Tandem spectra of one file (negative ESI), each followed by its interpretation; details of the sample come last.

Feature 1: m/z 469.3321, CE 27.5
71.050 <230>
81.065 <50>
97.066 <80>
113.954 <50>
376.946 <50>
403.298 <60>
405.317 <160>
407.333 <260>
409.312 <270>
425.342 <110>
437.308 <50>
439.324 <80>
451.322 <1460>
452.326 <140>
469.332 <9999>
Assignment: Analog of uncaric acid (CC1CCC2(C(=O)O)CCC3(C)C(=CCC4C5(C)CCC(O)C(C)(C)C5C(O)CC43C)C2C1(C)O); mass difference -18.0106, -H2O. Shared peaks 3, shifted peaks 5. That gives C30H45O4-. The formula is firmer than the structure. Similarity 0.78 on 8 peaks.
Assigned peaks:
  m/z 71.050 C4H7O-
  m/z 405.317 C29H41O- (CH2O2 + H2O lost)
  m/z 407.333 C29H43O- (CH2O3 lost)
  m/z 409.312 C28H41O2- (C2H4O2 lost)
  m/z 425.342 C29H45O2- (CO2 lost)
  m/z 451.322 C30H43O3- (H2O lost)
  m/z 469.332 C30H45O4- (precursor)

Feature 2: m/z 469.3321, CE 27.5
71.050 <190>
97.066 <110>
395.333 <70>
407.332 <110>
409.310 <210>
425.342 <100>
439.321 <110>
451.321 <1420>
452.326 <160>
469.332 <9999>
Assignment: The ion is C30H45O4-. Likely class: Prenol lipids. Confidence 1.00.
Assigned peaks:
  m/z 71.050 C4H7O-
  m/z 97.066 C6H9O-
  m/z 395.333 C28H43O- (C2H2O3 lost)
  m/z 407.332 C29H43O- (CH2O3 lost)
  m/z 439.321 C29H43O3- (CH2O lost)
  m/z 451.321 C30H43O3- (H2O lost)
  m/z 469.332 C30H45O4- (precursor)

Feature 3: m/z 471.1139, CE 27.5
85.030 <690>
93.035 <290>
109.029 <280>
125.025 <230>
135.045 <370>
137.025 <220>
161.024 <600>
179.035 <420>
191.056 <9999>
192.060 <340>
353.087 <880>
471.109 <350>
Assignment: Tentative composition C20H23O13-. Confidence 0.59.
Assigned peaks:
  m/z 85.030 C4H5O2-
  m/z 161.024 C9H5O3-
  m/z 179.035 C9H7O4-
  m/z 191.056 C7H11O6-
  m/z 353.087 C16H17O9-

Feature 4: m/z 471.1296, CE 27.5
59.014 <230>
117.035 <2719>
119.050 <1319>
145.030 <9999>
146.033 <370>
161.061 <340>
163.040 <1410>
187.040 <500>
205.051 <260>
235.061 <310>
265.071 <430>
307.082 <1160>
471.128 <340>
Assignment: Putatively [(4E)-7-acetyloxy-6-hydroxy-2-methyl-10-oxo-2,3,6,7,8,9-hexahydrooxecin-3-yl] (E)-but-2-enoate (C24H24O10, [M-H]-): O=C(C=Cc1ccc(O)cc1)OCC1OC(OC(=O)C=Cc2ccc(O)cc2)C(O)C(O)C1O Stereochemistry is not determined. Class: Phenylpropanoids and polyketides > Cinnamic acids and derivatives. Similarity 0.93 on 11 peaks.
Assigned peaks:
  m/z 117.035 C8H5O-
  m/z 119.050 C8H7O-
  m/z 145.030 C9H5O2-
  m/z 161.061 C10H9O2-
  m/z 163.040 C9H7O3-
  m/z 187.040 C11H7O3-
  m/z 205.051 C11H9O4-
  m/z 235.061 C12H11O5-
  m/z 265.071 C13H13O6-
  m/z 307.082 C15H15O7-
  m/z 471.128 C24H23O10- (precursor)

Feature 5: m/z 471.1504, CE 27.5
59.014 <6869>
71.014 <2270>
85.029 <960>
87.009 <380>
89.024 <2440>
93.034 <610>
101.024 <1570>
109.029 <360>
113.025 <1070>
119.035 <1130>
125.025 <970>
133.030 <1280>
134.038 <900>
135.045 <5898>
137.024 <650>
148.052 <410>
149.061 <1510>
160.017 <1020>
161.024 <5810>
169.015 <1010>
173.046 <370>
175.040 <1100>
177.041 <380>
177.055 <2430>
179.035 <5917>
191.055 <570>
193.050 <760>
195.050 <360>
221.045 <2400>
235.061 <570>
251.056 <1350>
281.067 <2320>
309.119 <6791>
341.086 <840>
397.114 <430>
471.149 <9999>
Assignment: Ion C21H27O12-, likely [M-H]- of C21H28O12; structure open. Likely class: Fatty Acyls. Confidence 0.96.
Assigned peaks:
  m/z 59.014 C2H3O2-
  m/z 71.014 C3H3O2-
  m/z 85.029 C4H5O2-
  m/z 87.009 C3H3O3-
  m/z 89.024 C3H5O3-
  m/z 93.034 C6H5O-
  m/z 101.024 C4H5O3-
  m/z 109.029 C6H5O2-
  m/z 113.025 C5H5O3-
  m/z 119.035 C4H7O4-
  m/z 125.025 C6H5O3-
  m/z 133.030 C8H5O2-
  m/z 134.038 C8H6O2-•
  m/z 135.045 C8H7O2-
  m/z 137.024 C7H5O3-
  m/z 149.061 C9H9O2-
  m/z 161.024 C9H5O3-
  m/z 169.015 C7H5O5-
  m/z 173.046 C7H9O5-
  m/z 175.040 C10H7O3-
  m/z 177.041 C6H9O6-
  m/z 177.055 C10H9O3-
  m/z 179.035 C9H7O4-
  m/z 221.045 C11H9O5-
  m/z 235.061 C12H11O5-
  m/z 251.056 C12H11O6-
  m/z 281.067 C13H13O7-
  m/z 309.119 C12H21O9-
  m/z 397.114 C18H21O10- (C3H6O2 lost)
  m/z 471.149 C21H27O12- (precursor)

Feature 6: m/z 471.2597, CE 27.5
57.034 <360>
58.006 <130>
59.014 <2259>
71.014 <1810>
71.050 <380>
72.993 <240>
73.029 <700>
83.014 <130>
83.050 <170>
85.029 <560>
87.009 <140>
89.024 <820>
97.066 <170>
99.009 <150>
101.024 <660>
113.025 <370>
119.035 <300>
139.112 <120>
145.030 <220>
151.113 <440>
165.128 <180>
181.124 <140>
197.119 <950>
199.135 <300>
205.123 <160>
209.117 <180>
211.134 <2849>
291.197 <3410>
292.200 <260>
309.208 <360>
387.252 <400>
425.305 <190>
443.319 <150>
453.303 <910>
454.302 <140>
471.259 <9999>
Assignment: Ion C24H39O9-, likely [M-H]- of C24H40O9; structure open. Confidence 0.97.
Assigned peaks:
  m/z 57.034 C3H5O-
  m/z 59.014 C2H3O2-
  m/z 71.014 C3H3O2-
  m/z 71.050 C4H7O-
  m/z 72.993 C2HO3-
  m/z 73.029 C3H5O2-
  m/z 83.050 C5H7O-
  m/z 85.029 C4H5O2-
  m/z 87.009 C3H3O3-
  m/z 89.024 C3H5O3-
  m/z 97.066 C6H9O-
  m/z 99.009 C4H3O3-
  m/z 101.024 C4H5O3-
  m/z 113.025 C5H5O3-
  m/z 119.035 C4H7O4-
  m/z 145.030 C9H5O2-
  m/z 151.113 C10H15O-
  m/z 165.128 C11H17O-
  m/z 181.124 C11H17O2-
  m/z 197.119 C11H17O3-
  m/z 199.135 C11H19O3-
  m/z 205.123 C13H17O2-
  m/z 211.134 C12H19O3-
  m/z 291.197 C18H27O3-
  m/z 309.208 C18H29O4-
  m/z 471.259 C24H39O9- (precursor)

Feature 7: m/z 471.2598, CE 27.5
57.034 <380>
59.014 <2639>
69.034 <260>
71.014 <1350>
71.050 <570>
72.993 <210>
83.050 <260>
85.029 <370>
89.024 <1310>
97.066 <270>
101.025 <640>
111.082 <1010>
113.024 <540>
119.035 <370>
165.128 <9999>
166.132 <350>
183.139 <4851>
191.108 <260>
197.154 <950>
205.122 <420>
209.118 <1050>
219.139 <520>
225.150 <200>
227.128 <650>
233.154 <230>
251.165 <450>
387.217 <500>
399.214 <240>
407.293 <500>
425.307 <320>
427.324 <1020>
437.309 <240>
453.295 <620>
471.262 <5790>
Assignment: Ion C24H39O9-, likely [M-H]- of C24H40O9; structure open. Confidence 0.91.
Assigned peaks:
  m/z 59.014 C2H3O2-
  m/z 71.014 C3H3O2-
  m/z 71.050 C4H7O-
  m/z 89.024 C3H5O3-
  m/z 101.025 C4H5O3-
  m/z 111.082 C7H11O-
  m/z 113.024 C5H5O3-
  m/z 165.128 C11H17O-
  m/z 183.139 C11H19O2-
  m/z 197.154 C12H21O2-
  m/z 209.118 C12H17O3-
  m/z 219.139 C14H19O2-
  m/z 227.128 C12H19O4-
  m/z 251.165 C15H23O3-
  m/z 471.262 C24H39O9- (precursor)

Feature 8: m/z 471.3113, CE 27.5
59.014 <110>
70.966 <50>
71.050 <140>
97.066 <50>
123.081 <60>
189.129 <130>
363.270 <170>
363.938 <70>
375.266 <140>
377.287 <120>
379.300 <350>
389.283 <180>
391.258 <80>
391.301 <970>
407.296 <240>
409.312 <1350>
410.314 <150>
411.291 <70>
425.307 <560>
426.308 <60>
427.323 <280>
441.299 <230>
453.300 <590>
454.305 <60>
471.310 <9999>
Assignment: The ion is C29H43O5-. Confidence 1.00.
Assigned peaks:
  m/z 59.014 C2H3O2-
  m/z 71.050 C4H7O-
  m/z 123.081 C8H11O-
  m/z 189.129 C13H17O-
  m/z 363.270 C26H35O-
  m/z 377.287 C27H37O- (C2H6O4 lost)
  m/z 391.301 C28H39O- (CH4O4 lost)
  m/z 407.296 C28H39O2- (CH2O2 + H2O lost)
  m/z 409.312 C28H41O2- (CH2O3 lost)
  m/z 411.291 C27H39O3- (C2H4O2 lost)
  m/z 425.307 C28H41O3- (CH2O2 lost)
  m/z 427.323 C28H43O3- (CO2 lost)
  m/z 471.310 C29H43O5- (precursor)

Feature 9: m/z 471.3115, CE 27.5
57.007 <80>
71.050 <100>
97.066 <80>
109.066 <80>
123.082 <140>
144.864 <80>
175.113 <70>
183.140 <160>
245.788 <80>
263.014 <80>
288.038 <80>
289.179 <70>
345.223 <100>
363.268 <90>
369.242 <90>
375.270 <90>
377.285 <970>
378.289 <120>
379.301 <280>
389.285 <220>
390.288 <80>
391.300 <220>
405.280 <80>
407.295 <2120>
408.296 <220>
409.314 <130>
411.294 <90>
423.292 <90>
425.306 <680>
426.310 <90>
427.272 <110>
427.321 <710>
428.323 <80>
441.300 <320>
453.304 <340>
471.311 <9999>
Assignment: The ion is C29H43O5-. Confidence 1.00.
Assigned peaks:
  m/z 71.050 C4H7O-
  m/z 123.082 C8H11O-
  m/z 183.140 C11H19O2-
  m/z 375.270 C27H35O- (C2H8O4 lost)
  m/z 377.285 C27H37O- (C2H6O4 lost)
  m/z 379.301 C27H39O- (C2H4O4 lost)
  m/z 389.285 C28H37O- (CH6O4 lost)
  m/z 391.300 C28H39O- (CH4O4 lost)
  m/z 407.295 C28H39O2- (CH2O2 + H2O lost)
  m/z 423.292 C28H39O3- (CH4O2 lost)
  m/z 425.306 C28H41O3- (CH2O2 lost)
  m/z 427.321 C28H43O3- (CO2 lost)
  m/z 471.311 C29H43O5- (precursor)

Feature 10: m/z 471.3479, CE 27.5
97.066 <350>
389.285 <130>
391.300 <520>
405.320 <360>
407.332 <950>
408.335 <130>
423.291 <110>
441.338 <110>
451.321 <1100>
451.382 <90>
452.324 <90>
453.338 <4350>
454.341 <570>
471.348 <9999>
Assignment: The ion is C30H47O4-. Likely class: Prenol lipids. Confidence 1.00.
Assigned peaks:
  m/z 97.066 C6H9O-
  m/z 407.332 C29H43O- (CH2O2 + H2O lost)
  m/z 453.338 C30H45O3- (H2O lost)
  m/z 471.348 C30H47O4- (precursor)

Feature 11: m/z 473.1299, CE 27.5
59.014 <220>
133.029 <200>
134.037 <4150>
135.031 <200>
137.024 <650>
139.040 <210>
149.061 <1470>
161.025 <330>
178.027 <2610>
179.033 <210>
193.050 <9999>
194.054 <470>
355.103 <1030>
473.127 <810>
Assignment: Level 3: related to the [M-H]- ion of a known compound, COc1cc(C=CC(=O)O)ccc1OC1OC(CO)C(O)C(O)C1OC1OCC(O)(CO)C1O, with -CH2 (-14.0157 Da). 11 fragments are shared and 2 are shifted. Ion C20H25O13-, neutral C20H26O13. Probably one CH2 fewer (demethylated form or lower homolog); the site is not known. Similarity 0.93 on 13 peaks.
Assigned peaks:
  m/z 59.014 C2H3O2-
  m/z 133.029 C8H5O2-
  m/z 134.037 C8H6O2-•
  m/z 137.024 C7H5O3-
  m/z 139.040 C7H7O3-
  m/z 149.061 C9H9O2-
  m/z 178.027 C9H6O4-•
  m/z 193.050 C10H9O4-
  m/z 355.103 C16H19O9-
  m/z 473.127 C20H25O13- (precursor)

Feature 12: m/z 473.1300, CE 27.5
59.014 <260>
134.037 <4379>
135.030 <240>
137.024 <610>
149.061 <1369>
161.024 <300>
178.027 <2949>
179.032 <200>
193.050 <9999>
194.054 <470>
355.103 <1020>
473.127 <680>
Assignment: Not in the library, but it fragments like a known compound (COc1cc(C=CC(=O)O)ccc1OC1OC(CO)C(O)C(O)C1OC1OCC(O)(CO)C1O) offset by -14.0157 = -CH2. 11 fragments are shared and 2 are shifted. Formula C20H26O13, [M-H]-. Reads as one CH2 fewer (demethylated form or lower homolog).
Assigned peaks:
  m/z 59.014 C2H3O2-
  m/z 134.037 C8H6O2-•
  m/z 137.024 C7H5O3-
  m/z 149.061 C9H9O2-
  m/z 178.027 C9H6O4-•
  m/z 193.050 C10H9O4-
  m/z 473.127 C20H25O13- (precursor)

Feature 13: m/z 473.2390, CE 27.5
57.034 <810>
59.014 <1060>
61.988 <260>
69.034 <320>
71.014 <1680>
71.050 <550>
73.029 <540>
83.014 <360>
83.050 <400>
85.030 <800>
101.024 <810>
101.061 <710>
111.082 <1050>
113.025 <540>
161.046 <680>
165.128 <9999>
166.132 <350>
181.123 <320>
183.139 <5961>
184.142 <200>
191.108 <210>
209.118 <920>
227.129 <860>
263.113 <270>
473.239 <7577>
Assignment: Ion C23H37O10-, likely [M-H]- of C23H38O10; structure open. Confidence 0.93.
Assigned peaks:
  m/z 57.034 C3H5O-
  m/z 59.014 C2H3O2-
  m/z 71.014 C3H3O2-
  m/z 71.050 C4H7O-
  m/z 73.029 C3H5O2-
  m/z 83.050 C5H7O-
  m/z 85.030 C4H5O2-
  m/z 101.024 C4H5O3-
  m/z 101.061 C5H9O2-
  m/z 111.082 C7H11O-
  m/z 113.025 C5H5O3-
  m/z 161.046 C6H9O5-
  m/z 165.128 C11H17O-
  m/z 183.139 C11H19O2-
  m/z 209.118 C12H17O3-
  m/z 227.129 C12H19O4-
  m/z 473.239 C23H37O10- (precursor)

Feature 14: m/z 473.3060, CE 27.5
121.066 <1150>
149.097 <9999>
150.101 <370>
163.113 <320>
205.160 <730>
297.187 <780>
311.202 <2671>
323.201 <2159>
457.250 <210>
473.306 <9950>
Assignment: The ion is C32H41O3-. Likely class: Benzene and substituted derivatives. Confidence 0.99.
Assigned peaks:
  m/z 121.066 C8H9O-
  m/z 149.097 C10H13O-
  m/z 205.160 C14H21O-
  m/z 297.187 C20H25O2-
  m/z 311.202 C21H27O2-
  m/z 323.201 C22H27O2-
  m/z 473.306 C32H41O3- (precursor)

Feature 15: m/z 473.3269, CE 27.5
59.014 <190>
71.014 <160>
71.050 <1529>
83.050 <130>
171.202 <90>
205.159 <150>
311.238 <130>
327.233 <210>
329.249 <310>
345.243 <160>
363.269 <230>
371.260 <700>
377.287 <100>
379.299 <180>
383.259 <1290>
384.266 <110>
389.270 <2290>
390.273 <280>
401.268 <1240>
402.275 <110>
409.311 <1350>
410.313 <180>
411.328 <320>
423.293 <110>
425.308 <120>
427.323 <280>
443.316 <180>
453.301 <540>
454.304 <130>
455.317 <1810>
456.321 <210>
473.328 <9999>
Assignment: The ion is C29H45O5-. Confidence 0.97.
Assigned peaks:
  m/z 59.014 C2H3O2-
  m/z 71.014 C3H3O2-
  m/z 71.050 C4H7O-
  m/z 83.050 C5H7O-
  m/z 311.238 C22H31O-
  m/z 327.233 C22H31O2-
  m/z 329.249 C22H33O2-
  m/z 363.269 C26H35O-
  m/z 371.260 C24H35O3-
  m/z 377.287 C27H37O- (C2H8O4 lost)
  m/z 383.259 C25H35O3- (C4H10O2 lost)
  m/z 389.270 C24H37O4- (C5H8O lost)
  m/z 409.311 C28H41O2- (CH2O2 + H2O lost)
  m/z 411.328 C28H43O2- (CH2O3 lost)
  m/z 423.293 C28H39O3- (CH6O2 lost)
  m/z 425.308 C28H41O3- (CH4O2 lost)
  m/z 427.323 C28H43O3- (CH2O2 lost)
  m/z 443.316 C28H43O4- (CH2O lost)
  m/z 455.317 C29H43O4- (H2O lost)
  m/z 473.328 C29H45O5- (precursor)

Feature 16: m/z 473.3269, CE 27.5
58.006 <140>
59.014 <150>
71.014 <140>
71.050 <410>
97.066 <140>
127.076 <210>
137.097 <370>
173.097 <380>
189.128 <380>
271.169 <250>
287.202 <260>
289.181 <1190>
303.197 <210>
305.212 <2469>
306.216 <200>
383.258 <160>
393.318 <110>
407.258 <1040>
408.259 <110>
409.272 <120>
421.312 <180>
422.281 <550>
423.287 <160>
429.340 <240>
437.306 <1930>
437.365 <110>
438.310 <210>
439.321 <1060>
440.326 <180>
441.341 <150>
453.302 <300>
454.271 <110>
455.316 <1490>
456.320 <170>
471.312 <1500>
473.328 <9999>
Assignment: The ion is C29H45O5-. Confidence 1.00.
Assigned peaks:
  m/z 59.014 C2H3O2-
  m/z 71.014 C3H3O2-
  m/z 71.050 C4H7O-
  m/z 97.066 C6H9O-
  m/z 127.076 C7H11O2-
  m/z 137.097 C9H13O-
  m/z 173.097 C12H13O-
  m/z 189.128 C13H17O-
  m/z 287.202 C19H27O2-
  m/z 289.181 C18H25O3-
  m/z 303.197 C19H27O3-
  m/z 305.212 C19H29O3-
  m/z 393.318 C28H41O- (CH4O4 lost)
  m/z 437.306 C29H41O3- (2 H2O lost)
  m/z 455.316 C29H43O4- (H2O lost)
  m/z 473.328 C29H45O5- (precursor)

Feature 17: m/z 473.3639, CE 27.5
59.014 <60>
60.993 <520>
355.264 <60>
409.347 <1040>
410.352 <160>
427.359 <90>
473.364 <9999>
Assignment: The ion is C30H49O4-. Likely class: Prenol lipids. Confidence 1.00.
Assigned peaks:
  m/z 59.014 C2H3O2-
  m/z 60.993 CHO3-
  m/z 355.264 C24H35O2-
  m/z 409.347 C29H45O- (CH2O2 + H2O lost)
  m/z 427.359 C29H47O2- (CH2O2 lost)
  m/z 473.364 C30H49O4- (precursor)

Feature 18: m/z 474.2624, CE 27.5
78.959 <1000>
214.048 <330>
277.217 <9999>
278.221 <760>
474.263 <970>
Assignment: Lipid: LPE 18:3 (C23H42NO7P, [M-H]-).
Assigned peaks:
  m/z 78.959 O3P-
  m/z 277.217 C18H29O2-
  m/z 474.263 C23H41NO7P- (precursor)

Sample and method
Study organism: Rosa multiflora
Acquired on: Q Exactive
Title: Reference metabolome of Rosa multiflora, several tissues, redundant spectra removed
